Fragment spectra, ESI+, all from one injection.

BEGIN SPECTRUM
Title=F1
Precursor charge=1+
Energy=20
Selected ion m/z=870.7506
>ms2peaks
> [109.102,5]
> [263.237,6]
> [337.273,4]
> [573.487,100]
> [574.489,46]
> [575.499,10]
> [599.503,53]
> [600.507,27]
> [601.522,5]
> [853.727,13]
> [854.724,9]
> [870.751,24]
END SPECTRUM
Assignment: Lipid: TG 52:5 (C55H96O6, [M+NH4]+). Sum composition; the individual chains are not resolved. Eluted at 485 s.
Peak assignments: 870.751 = C55H100NO6+ precursor; 854.724 = C54H96NO6+; 853.727 = C55H97O6+; 601.522 = C39H69O4+; 600.507 = C39H68O4+•; 599.503 = C39H67O4+; 575.499 = C37H67O4+; 573.487 = C37H65O4+; 337.273 = C21H37O3+; 263.237 = C18H31O+; 109.102 = C8H13+

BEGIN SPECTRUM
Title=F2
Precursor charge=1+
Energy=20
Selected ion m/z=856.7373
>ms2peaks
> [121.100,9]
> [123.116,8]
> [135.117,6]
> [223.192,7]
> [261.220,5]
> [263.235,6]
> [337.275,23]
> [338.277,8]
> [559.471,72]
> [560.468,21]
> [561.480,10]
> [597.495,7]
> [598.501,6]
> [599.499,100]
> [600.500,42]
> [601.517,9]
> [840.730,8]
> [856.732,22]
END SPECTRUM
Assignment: Ion formula C54H98NO6+; adduct and structure open. Estimated probability 0.98. Eluted at 484 s.
Peak assignments: 856.732 = C54H98NO6+ precursor; 601.517 = C39H69O4+; 599.499 = C39H67O4+; 598.501 = C35H68NO6+; 561.480 = C35H63NO4+•; 560.468 = C35H62NO4+; 559.471 = C36H63O4+; 337.275 = C21H37O3+; 261.220 = C18H29O+; 135.117 = C10H15+; 123.116 = C9H15+

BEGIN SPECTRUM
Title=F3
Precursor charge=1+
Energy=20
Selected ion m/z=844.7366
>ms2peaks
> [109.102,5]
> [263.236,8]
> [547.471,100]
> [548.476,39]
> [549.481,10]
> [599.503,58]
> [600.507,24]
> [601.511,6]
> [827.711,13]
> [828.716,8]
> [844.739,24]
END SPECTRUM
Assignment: Level 3: TG 50:4 | C53H94O6 | [M+NH4]+. Eluted at 482 s.
Peak assignments: 844.739 = C53H98NO6+ precursor; 827.711 = C53H95O6+; 599.503 = C39H67O4+; 547.471 = C35H63O4+; 263.236 = C18H31O+; 109.102 = C8H13+

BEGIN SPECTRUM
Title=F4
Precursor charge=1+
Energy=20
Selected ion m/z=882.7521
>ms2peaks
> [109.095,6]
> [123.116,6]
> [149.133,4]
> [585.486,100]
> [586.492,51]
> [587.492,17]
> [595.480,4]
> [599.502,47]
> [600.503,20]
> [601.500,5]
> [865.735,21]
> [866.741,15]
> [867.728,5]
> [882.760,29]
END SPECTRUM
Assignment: triacylglycerol; TG 53:6; C56H96O6; [M+NH4]+. Eluted at 485 s.
Peak assignments: 882.760 = C56H100NO6+ precursor; 866.741 = C56H98O6+•; 599.502 = C39H67O4+; 586.492 = C38H66O4+•; 585.486 = C38H65O4+; 149.133 = C11H17+; 123.116 = C9H15+

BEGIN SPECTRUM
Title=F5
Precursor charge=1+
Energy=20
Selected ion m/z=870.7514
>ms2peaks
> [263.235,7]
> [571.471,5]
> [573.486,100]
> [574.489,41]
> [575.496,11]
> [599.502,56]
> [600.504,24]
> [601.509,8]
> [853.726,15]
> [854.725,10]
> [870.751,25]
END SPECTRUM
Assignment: triacylglycerol; TG 52:5; C55H96O6; [M+NH4]+. Eluted at 486 s.
Peak assignments: 870.751 = C55H100NO6+ precursor; 854.725 = C54H96NO6+; 853.726 = C55H97O6+; 599.502 = C39H67O4+; 573.486 = C37H65O4+; 571.471 = C37H63O4+; 263.235 = C18H31O+

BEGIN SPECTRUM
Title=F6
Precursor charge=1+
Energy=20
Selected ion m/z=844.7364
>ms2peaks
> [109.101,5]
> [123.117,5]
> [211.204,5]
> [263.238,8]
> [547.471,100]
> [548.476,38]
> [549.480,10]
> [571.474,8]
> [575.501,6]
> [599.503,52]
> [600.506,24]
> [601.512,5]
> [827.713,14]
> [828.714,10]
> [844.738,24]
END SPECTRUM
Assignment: triacylglycerol; TG 50:4; C53H94O6; [M+NH4]+. Only the total of carbons and double bonds is known. Eluted at 485 s.
Peak assignments: 844.738 = C53H98NO6+ precursor; 828.714 = C52H94NO6+; 827.713 = C53H95O6+; 599.503 = C39H67O4+; 575.501 = C37H67O4+; 571.474 = C37H63O4+; 547.471 = C35H63O4+; 263.238 = C18H31O+; 211.204 = C14H27O+; 123.117 = C9H15+; 109.101 = C8H13+

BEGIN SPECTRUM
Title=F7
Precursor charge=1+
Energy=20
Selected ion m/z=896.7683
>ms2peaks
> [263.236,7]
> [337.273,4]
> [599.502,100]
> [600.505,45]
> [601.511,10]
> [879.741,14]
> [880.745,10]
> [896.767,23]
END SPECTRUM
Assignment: [M+NH4]+ of TG 54:6, C57H98O6 (rule-based lipid annotation). Eluted at 490 s.
Peak assignments: 896.767 = C57H102NO6+ precursor; 880.745 = C56H98NO6+; 879.741 = C57H99O6+; 599.502 = C39H67O4+; 337.273 = C21H37O3+; 263.236 = C18H31O+

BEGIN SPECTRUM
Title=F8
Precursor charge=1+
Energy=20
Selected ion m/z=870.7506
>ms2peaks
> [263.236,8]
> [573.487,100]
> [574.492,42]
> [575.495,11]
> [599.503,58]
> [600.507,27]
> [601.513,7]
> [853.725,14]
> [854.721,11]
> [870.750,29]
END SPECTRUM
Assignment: Level 3: TG 52:5 | C55H96O6 | [M+NH4]+. Only the total of carbons and double bonds is known. Eluted at 485 s.
Peak assignments: 870.750 = C55H100NO6+ precursor; 854.721 = C54H96NO6+; 853.725 = C55H97O6+; 599.503 = C39H67O4+; 573.487 = C37H65O4+; 263.236 = C18H31O+

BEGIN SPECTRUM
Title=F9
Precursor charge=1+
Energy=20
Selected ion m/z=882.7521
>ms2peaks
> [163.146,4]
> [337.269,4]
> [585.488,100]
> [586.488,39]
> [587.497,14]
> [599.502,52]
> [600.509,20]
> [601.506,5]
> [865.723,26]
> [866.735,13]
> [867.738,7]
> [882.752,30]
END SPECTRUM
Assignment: triacylglycerol; TG 53:6; C56H96O6; [M+NH4]+. Only the total of carbons and double bonds is known. Eluted at 484 s.
Peak assignments: 882.752 = C56H100NO6+ precursor; 866.735 = C56H98O6+•; 865.723 = C56H97O6+; 600.509 = C39H68O4+•; 599.502 = C39H67O4+; 585.488 = C38H65O4+

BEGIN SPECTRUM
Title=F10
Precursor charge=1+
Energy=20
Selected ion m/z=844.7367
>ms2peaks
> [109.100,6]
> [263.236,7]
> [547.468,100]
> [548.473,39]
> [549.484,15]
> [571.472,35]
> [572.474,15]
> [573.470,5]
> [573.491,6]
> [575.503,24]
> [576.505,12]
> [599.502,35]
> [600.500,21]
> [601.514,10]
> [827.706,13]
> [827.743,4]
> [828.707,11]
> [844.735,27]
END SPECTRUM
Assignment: Ion formula C53H98NO6+; adduct and structure open. Estimated probability 0.99. Eluted at 488 s.
Peak assignments: 844.735 = C53H98NO6+ precursor; 828.707 = C52H94NO6+; 601.514 = C39H69O4+; 600.500 = C38H66NO4+; 599.502 = C39H67O4+; 575.503 = C37H67O4+; 573.491 = C37H65O4+; 571.472 = C37H63O4+; 549.484 = C35H65O4+; 547.468 = C35H63O4+; 263.236 = C18H31O+

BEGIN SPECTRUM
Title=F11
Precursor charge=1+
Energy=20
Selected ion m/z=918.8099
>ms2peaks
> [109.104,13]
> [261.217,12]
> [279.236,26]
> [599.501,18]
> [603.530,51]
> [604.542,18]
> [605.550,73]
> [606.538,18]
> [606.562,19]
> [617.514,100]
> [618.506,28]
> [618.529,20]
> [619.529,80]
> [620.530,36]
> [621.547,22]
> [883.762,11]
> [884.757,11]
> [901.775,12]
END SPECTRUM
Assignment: Ion formula C57H108NO7+; adduct and structure open. Estimated probability 0.95. Eluted at 485 s.
Peak assignments: 621.547 = C39H73O5+; 619.529 = C39H71O5+; 618.529 = C35H72NO7+; 618.506 = C38H68NO5+; 617.514 = C39H69O5+; 605.550 = C39H73O4+; 604.542 = C39H72O4+•; 603.530 = C39H71O4+

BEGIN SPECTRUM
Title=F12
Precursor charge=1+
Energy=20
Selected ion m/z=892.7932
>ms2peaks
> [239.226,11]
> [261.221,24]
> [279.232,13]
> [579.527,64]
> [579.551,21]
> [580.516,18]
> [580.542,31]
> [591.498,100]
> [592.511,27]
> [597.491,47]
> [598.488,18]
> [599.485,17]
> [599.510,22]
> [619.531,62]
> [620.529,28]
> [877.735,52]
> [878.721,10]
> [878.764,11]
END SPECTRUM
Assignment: Ion formula C55H106NO7+; adduct and structure open. Estimated probability 1.00. Eluted at 487 s.
Peak assignments: 620.529 = C38H70NO5+; 619.531 = C39H71O5+; 599.485 = C35H67O7+; 592.511 = C33H70NO7+; 591.498 = C37H67O5+; 279.232 = C18H31O2+; 261.221 = C18H29O+

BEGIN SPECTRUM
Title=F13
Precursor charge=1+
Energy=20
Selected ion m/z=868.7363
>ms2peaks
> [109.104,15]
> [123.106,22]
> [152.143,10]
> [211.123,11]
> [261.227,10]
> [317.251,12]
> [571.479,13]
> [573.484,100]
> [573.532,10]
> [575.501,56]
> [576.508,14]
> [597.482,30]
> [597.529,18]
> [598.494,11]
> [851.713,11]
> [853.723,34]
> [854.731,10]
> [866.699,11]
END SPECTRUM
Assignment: Likely formula C55H94O6 ([M+NH4]+, ion C55H98NO6+). Estimated probability 0.95. Eluted at 481 s.
Peak assignments: 851.713 = C55H95O6+; 598.494 = C39H66O4+•; 576.508 = C37H68O4+•; 575.501 = C37H67O4+; 573.484 = C37H65O4+; 152.143 = C10H18N+

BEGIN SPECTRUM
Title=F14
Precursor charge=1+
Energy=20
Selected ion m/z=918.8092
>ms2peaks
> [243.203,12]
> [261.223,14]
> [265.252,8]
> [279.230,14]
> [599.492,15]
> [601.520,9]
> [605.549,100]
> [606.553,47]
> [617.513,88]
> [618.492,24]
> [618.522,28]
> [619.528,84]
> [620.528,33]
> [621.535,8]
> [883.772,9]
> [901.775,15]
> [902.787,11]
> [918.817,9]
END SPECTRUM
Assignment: Ion formula C57H108NO7+; adduct and structure open. Class: Glycerolipids. Estimated probability 0.98. Eluted at 487 s.
Peak assignments: 918.817 = C57H108NO7+ precursor; 902.787 = C56H104NO7+; 883.772 = C57H103O6+; 620.528 = C38H70NO5+; 619.528 = C39H71O5+; 618.522 = C39H70O5+•; 617.513 = C39H69O5+; 605.549 = C39H73O4+; 601.520 = C39H69O4+; 599.492 = C35H67O7+; 279.230 = C18H31O2+; 265.252 = C18H33O+; 261.223 = C18H29O+

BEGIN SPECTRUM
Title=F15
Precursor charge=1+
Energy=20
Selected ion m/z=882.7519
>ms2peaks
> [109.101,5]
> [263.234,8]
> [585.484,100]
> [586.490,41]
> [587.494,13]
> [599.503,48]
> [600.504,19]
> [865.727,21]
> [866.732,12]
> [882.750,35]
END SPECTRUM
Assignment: Lipid: TG 53:6 (C56H96O6, [M+NH4]+). Only the total of carbons and double bonds is known. Eluted at 481 s.
Peak assignments: 882.750 = C56H100NO6+ precursor; 866.732 = C56H98O6+•; 865.727 = C56H97O6+; 599.503 = C39H67O4+; 585.484 = C38H65O4+; 109.101 = C8H13+

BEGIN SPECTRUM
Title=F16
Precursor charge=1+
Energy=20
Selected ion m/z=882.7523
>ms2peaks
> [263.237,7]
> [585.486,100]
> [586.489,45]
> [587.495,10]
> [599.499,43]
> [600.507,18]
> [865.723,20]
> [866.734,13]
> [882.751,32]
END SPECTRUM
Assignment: [M+NH4]+ of TG 53:6, C56H96O6 (rule-based lipid annotation). Eluted at 483 s.
Peak assignments: 882.751 = C56H100NO6+ precursor; 866.734 = C56H98O6+•; 865.723 = C56H97O6+; 600.507 = C39H68O4+•; 585.486 = C38H65O4+; 263.237 = C18H31O+

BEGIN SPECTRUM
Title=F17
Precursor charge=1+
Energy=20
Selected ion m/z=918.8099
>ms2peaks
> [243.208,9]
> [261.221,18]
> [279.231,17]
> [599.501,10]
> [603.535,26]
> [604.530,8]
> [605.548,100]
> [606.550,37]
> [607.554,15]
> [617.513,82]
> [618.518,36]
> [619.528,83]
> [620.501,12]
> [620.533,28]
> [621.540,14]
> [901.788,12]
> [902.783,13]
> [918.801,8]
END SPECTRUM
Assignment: Ion formula C57H108NO7+; adduct and structure open. Class: Glycerolipids. Estimated probability 0.98. Eluted at 486 s.
Peak assignments: 902.783 = C56H104NO7+; 901.788 = C57H105O7+; 620.501 = C38H68O6+•; 619.528 = C39H71O5+; 617.513 = C39H69O5+; 605.548 = C39H73O4+; 604.530 = C38H70NO4+; 603.535 = C39H71O4+; 279.231 = C18H31O2+; 261.221 = C18H29O+

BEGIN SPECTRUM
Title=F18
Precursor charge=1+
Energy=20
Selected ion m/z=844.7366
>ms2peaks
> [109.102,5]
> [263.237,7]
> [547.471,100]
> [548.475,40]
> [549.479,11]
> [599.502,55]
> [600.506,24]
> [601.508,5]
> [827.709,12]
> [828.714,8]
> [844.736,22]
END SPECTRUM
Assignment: Lipid: TG 50:4 (C53H94O6, [M+NH4]+). Only the total of carbons and double bonds is known. Eluted at 483 s.
Peak assignments: 844.736 = C53H98NO6+ precursor; 828.714 = C52H94NO6+; 827.709 = C53H95O6+; 599.502 = C39H67O4+; 547.471 = C35H63O4+; 263.237 = C18H31O+

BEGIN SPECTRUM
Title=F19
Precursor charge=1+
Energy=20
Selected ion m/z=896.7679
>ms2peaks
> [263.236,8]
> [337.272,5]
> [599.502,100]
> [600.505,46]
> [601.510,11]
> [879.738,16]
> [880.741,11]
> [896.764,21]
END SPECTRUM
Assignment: triacylglycerol; TG 54:6; C57H98O6; [M+NH4]+. Eluted at 488 s.
Peak assignments: 896.764 = C57H102NO6+ precursor; 880.741 = C56H98NO6+; 879.738 = C57H99O6+; 599.502 = C39H67O4+; 337.272 = C21H37O3+; 263.236 = C18H31O+

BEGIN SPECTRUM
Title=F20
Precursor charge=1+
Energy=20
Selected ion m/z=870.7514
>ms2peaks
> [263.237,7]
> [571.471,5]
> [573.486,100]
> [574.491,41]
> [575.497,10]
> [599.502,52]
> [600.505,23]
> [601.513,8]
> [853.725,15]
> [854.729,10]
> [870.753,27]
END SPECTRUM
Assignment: triacylglycerol; TG 52:5; C55H96O6; [M+NH4]+. Eluted at 487 s.
Peak assignments: 870.753 = C55H100NO6+ precursor; 854.729 = C54H96NO6+; 853.725 = C55H97O6+; 599.502 = C39H67O4+; 573.486 = C37H65O4+; 571.471 = C37H63O4+; 263.237 = C18H31O+

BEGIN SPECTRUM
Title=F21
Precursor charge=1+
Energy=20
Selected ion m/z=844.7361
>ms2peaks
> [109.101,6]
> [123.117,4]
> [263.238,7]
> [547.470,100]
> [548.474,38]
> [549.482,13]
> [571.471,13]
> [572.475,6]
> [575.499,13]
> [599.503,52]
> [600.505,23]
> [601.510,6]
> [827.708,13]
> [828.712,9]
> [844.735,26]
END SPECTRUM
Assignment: Level 3: TG 50:4 | C53H94O6 | [M+NH4]+. Eluted at 486 s.
Peak assignments: 844.735 = C53H98NO6+ precursor; 828.712 = C52H94NO6+; 827.708 = C53H95O6+; 599.503 = C39H67O4+; 575.499 = C37H67O4+; 571.471 = C37H63O4+; 547.470 = C35H63O4+; 263.238 = C18H31O+; 123.117 = C9H15+; 109.101 = C8H13+

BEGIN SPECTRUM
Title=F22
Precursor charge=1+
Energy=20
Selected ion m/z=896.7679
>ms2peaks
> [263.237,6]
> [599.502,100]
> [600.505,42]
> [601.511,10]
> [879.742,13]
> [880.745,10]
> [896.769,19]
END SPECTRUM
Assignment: [M+NH4]+ of TG 54:6, C57H98O6 (rule-based lipid annotation). Sum composition; the individual chains are not resolved. Eluted at 489 s.
Peak assignments: 896.769 = C57H102NO6+ precursor; 880.745 = C56H98NO6+; 879.742 = C57H99O6+; 599.502 = C39H67O4+; 263.237 = C18H31O+

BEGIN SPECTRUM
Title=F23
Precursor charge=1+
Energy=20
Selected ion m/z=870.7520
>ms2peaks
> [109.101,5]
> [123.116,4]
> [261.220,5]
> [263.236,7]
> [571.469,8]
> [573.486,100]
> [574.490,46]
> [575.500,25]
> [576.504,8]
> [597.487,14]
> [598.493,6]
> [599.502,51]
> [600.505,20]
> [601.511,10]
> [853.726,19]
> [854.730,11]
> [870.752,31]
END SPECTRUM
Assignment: Level 3: TG 52:5 | C55H96O6 | [M+NH4]+. Sum composition; the individual chains are not resolved. Eluted at 489 s.
Peak assignments: 870.752 = C55H100NO6+ precursor; 854.730 = C55H98O6+•; 853.726 = C55H97O6+; 601.511 = C38H67NO4+•; 599.502 = C39H67O4+; 597.487 = C39H65O4+; 575.500 = C37H67O4+; 573.486 = C37H65O4+; 571.469 = C37H63O4+; 263.236 = C18H31O+; 261.220 = C18H29O+; 123.116 = C9H15+; 109.101 = C8H13+

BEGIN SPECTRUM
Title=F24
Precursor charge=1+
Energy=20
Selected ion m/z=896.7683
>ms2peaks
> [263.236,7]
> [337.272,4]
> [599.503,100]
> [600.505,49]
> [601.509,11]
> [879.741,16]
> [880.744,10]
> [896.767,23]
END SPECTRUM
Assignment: Lipid: TG 54:6 (C57H98O6, [M+NH4]+). Only the total of carbons and double bonds is known. Eluted at 491 s.
Peak assignments: 896.767 = C57H102NO6+ precursor; 880.744 = C56H98NO6+; 879.741 = C57H99O6+; 599.503 = C39H67O4+; 337.272 = C21H37O3+; 263.236 = C18H31O+

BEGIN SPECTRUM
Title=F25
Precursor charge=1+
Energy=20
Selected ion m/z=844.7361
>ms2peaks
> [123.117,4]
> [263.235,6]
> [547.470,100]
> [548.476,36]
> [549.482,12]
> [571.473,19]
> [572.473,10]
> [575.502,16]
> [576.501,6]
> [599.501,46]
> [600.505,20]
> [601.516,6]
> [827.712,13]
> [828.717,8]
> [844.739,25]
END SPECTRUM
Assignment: [M+NH4]+ of TG 50:4, C53H94O6 (rule-based lipid annotation). Only the total of carbons and double bonds is known. Eluted at 487 s.
Peak assignments: 844.739 = C53H98NO6+ precursor; 827.712 = C53H95O6+; 601.516 = C39H69O4+; 599.501 = C39H67O4+; 576.501 = C36H66NO4+; 575.502 = C37H67O4+; 571.473 = C37H63O4+; 547.470 = C35H63O4+; 263.235 = C18H31O+; 123.117 = C9H15+

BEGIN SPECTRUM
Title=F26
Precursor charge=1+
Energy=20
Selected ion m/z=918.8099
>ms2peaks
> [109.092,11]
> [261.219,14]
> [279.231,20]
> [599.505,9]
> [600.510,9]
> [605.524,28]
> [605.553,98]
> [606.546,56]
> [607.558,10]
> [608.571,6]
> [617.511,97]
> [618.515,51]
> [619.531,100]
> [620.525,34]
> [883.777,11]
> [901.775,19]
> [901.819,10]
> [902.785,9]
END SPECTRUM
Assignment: Ion formula C57H108NO7+; adduct and structure open. Estimated probability 0.98. Eluted at 489 s.
Peak assignments: 902.785 = C56H104NO7+; 883.777 = C57H103O6+; 620.525 = C38H70NO5+; 619.531 = C39H71O5+; 617.511 = C39H69O5+; 606.546 = C38H72NO4+; 605.553 = C39H73O4+; 279.231 = C18H31O2+

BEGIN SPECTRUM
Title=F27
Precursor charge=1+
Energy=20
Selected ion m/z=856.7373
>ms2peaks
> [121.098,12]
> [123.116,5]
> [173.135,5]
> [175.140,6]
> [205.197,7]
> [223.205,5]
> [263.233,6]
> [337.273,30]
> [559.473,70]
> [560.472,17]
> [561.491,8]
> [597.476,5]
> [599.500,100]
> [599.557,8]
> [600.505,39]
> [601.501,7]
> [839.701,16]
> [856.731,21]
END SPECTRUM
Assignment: triacylglycerol; TG 51:5; C54H94O6; [M+NH4]+. Eluted at 483 s.
Peak assignments: 856.731 = C54H98NO6+ precursor; 599.557 = C37H75O5+; 599.500 = C39H67O4+; 561.491 = C36H65O4+; 559.473 = C36H63O4+; 337.273 = C21H37O3+; 223.205 = C15H27O+; 123.116 = C9H15+

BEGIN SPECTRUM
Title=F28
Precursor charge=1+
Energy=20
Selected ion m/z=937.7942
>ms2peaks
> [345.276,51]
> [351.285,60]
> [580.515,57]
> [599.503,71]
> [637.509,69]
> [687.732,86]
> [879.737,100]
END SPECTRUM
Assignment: Ion formula C59H105N2O6+; adduct and structure open. Another ion of the same compound would help confirm this. Estimated probability 0.94. Eluted at 491 s.
Peak assignments: 879.737 = C56H97NO6+•; 637.509 = C41H67NO4+•; 351.285 = C17H39N2O5+; 345.276 = C18H37N2O4+

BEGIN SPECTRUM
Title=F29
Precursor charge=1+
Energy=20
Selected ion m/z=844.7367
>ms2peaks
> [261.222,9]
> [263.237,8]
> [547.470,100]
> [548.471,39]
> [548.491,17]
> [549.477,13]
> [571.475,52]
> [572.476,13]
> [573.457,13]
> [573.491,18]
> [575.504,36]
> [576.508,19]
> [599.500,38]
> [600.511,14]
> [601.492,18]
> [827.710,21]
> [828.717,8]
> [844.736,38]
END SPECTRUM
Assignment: Ion formula C53H98NO6+; adduct and structure open. Class: Glycerolipids. Estimated probability 0.99. Eluted at 489 s.
Peak assignments: 844.736 = C53H98NO6+ precursor; 827.710 = C53H95O6+; 600.511 = C39H68O4+•; 599.500 = C39H67O4+; 576.508 = C37H68O4+•; 575.504 = C37H67O4+; 573.491 = C37H65O4+; 571.475 = C37H63O4+; 548.491 = C31H66NO6+; 547.470 = C35H63O4+; 263.237 = C18H31O+; 261.222 = C18H29O+

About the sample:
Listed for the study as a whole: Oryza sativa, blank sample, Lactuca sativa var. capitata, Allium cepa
Acquired on: Waters Xevo G2 Q-Tof
Sample: tissue: seed; organism: Cucurbita maxima
Data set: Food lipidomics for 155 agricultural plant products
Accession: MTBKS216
